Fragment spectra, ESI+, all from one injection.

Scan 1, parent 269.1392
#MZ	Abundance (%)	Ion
135.0410	3
152.9857	4
153.0547	4
209.1166	100	C12H17O3+
210.1179	15
240.1020	3
248.1335	2
251.1309	12
252.1312	8
269.1371	3	precursor
Annotation: Composition C14H21O5+; not identified further. This ion alone may not settle the call. (p = 0.90). Retention 232 s.

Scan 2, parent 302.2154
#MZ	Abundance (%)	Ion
95.0833	20
109.1006	31	C8H13+
123.1156	18	C9H15+
165.1626	100	C12H21+
166.1684	19
189.1636	38	C14H21+
207.1727	54	C14H23O+
225.1878	30
285.1863	43	C16H29O2S+
302.2164	23	precursor
Annotation: Composition C16H32NO2S+; not identified further. (p = 0.97). Retention 225 s.

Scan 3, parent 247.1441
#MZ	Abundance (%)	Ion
146.0609	4	C9H8NO+
187.0973	4
188.0706	100	C11H10NO2+
189.0726	9
247.1451	21	precursor
Annotation: Composition C14H19N2O2+; not identified further. Likely class: Carboxylic acids and derivatives. (p = 1.00). Retention 123 s.

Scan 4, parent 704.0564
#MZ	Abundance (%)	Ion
333.0064	3
391.0094	5
542.0479	4
578.8917	4
598.9725	3
603.0338	4
643.0124	5	C16H17F2N2O23+
643.9075	4
644.0149	100
645.0156	27
Annotation: Formula only (level 4): C18H20F3N3O23, [M+H]+. Retention 45 s.

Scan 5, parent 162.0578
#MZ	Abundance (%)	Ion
84.9596	4
98.9746	5
114.0504	6
116.0531	11	C5H10NS+
145.0301	100	C6H9O2S+
147.0289	7
147.1128	4
162.0592	28	precursor
Annotation: Likely formula C6H11NO2S ([M+H]+, ion C6H12NO2S+). Likely class: Carboxylic acids and derivatives. (p = 0.97). Retention 31 s.
Ranked candidates for C6H11NO2S [M+H]+: S-allyl-L-cysteine, C=CCSCC(N)C(=O)O 0.15; NC1(C(=O)O)CCSCC1 0.05; not listed 0.80

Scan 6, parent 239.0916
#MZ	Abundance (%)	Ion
105.0694	5	C8H9+
165.0505	6
179.0710	49	C10H11O3+
193.0848	63	C11H13O3+
194.0890	8
195.0916	5
203.0682	5	C12H11O3+
221.0794	25	C12H13O4+
232.9398	7
239.0910	100	precursor
Annotation: Likely formula C12H14O5 ([M+H]+, ion C12H15O5+). (p = 0.94). Retention 162 s.
Ranked candidates for C12H14O5 [M+H]+: 3-carboxy-4-methyl-5-propylene-2-furanpropanoic acid, CC=Cc1oc(CCC(=O)O)c(C(=O)O)c1C 0.21; 3,4-dimethyl-5-carboxyethyl-2-furanacrylic acid, Cc1c(C=CC(=O)O)oc(CCC(=O)O)c1C 0.04; not listed 0.75

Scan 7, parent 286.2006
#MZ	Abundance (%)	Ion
85.0275	28	C4H5O2+
86.0322	3
125.0945	4	C8H13O+
142.1000	2
157.0212	3
204.9508	3
227.1296	18
228.1289	3
239.1184	3
286.2016	100	precursor
Annotation: Composition C15H28NO4+; not identified further. Likely class: Fatty Acyls. (p = 0.99). Retention 172 s.

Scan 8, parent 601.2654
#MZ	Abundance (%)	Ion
243.1116	3
285.1221	11	C16H17N2O3+
299.1383	100	C17H19N2O3+
300.1429	29
301.1502	8
302.1521	2
303.1340	26
304.1416	7	C19H18N3O+
601.2630	9
Annotation: Composition C33H37N4O7+; not identified further. Likely class: Tetrapyrroles and derivatives. (p = 0.95). Retention 217 s.

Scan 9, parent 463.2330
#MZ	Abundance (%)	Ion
159.0267	10	C6H7O5+
179.0999	10
191.1066	17	C12H15O2+
205.1206	37	C13H17O2+
217.1236	15	C14H17O2+
245.1499	9	C16H21O2+
287.2003	100	C19H27O2+
288.2065	27
381.1579	8
463.2368	20
Annotation: Composition C25H35O8+; not identified further. (p = 0.97). Retention 228 s.

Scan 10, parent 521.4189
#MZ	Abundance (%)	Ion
109.1011	30	C8H13+
161.1321	31	C12H17+
223.2048	24	C15H27O+
245.2236	25	C18H29+
389.3387	32	C26H45O2+
501.3901	42
503.4105	100	C32H55O4+
504.4121	45
519.4077	33
521.4221	89	precursor
Annotation: Best ion formula, uncertain: C32H57O5+. (p = 0.53). Retention 321 s.

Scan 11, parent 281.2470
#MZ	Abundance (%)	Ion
83.0854	42	C6H11+
97.1015	67	C7H13+
111.1149	55	C8H15+
121.1008	35	C9H13+
165.1621	29	C12H21+
179.1784	39	C13H23+
185.1546	46	C11H21O2+
189.1660	29
245.2247	75	C18H29+
263.2382	100	C18H31O+
Annotation: Composition C18H33O2+; not identified further. (p = 1.00). Retention 316 s.

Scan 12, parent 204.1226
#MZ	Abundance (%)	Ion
84.0433	2	C4H6NO+
85.0271	16	C4H5O2+
102.0364	2
132.1051	2
144.0430	2
144.1005	3	C7H14NO2+
145.0503	13	C6H9O4+
147.0553	2
158.0773	2
204.1226	100	precursor
Annotation: Composition C9H18NO4+; not identified further. (p = 1.00). Retention 21 s.
Ranked candidates for C9H18NO4 [M]+: Acetylcarnitine, CC(=O)OC(CC(=O)O)C[N+](C)(C)C 0.22; not listed 0.78

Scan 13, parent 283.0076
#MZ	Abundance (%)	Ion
145.0513	10
159.0555	12	C9H7N2O+
220.9854	21
223.9707	79	C9H7BrNO+
224.9733	17
225.9645	37
226.9734	12
265.9799	100	C11H9BrNO2+
266.9887	12
267.9797	49
Annotation: Likely formula C11H11BrN2O2 ([M+H]+, ion C11H12BrN2O2+). Likely class: Indoles and derivatives. (p = 0.92). Retention 153 s.
Ranked candidates for C11H11BrN2O2 [M+H]+: 5-Bromo-tryptophan, NC(Cc1c[nH]c2ccc(Br)cc12)C(=O)O 0.21; 2-amino-3-(6-bromo-1H-indol-3-yl)propanoic acid, NC(Cc1c[nH]c2cc(Br)ccc12)C(=O)O 0.21; not listed 0.58

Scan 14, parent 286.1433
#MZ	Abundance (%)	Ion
112.0751	4	C6H10NO+
135.0434	15	C8H7O2+
173.0587	4	C11H9O2+
185.0954	6	C13H13O+
201.0523	54	C12H9O3+
202.0548	4
218.9310	4
249.1781	7
282.0426	4
286.1434	100	precursor
Annotation: Composition C17H20NO3+; not identified further. Likely class: Benzodioxoles. (p = 1.00). Retention 236 s.

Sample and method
Species: Homo sapiens
Mass spectrometer: maXis
Study design: Pilot drug metabolism study in healthy human volunteers who received drugs used for CYP phenotype measurement. Urine, fecal and skin samples were collected and analysed by LC-MS, with blood samples at timed points after dosing.
Data set: DrugMetabolism
Accession: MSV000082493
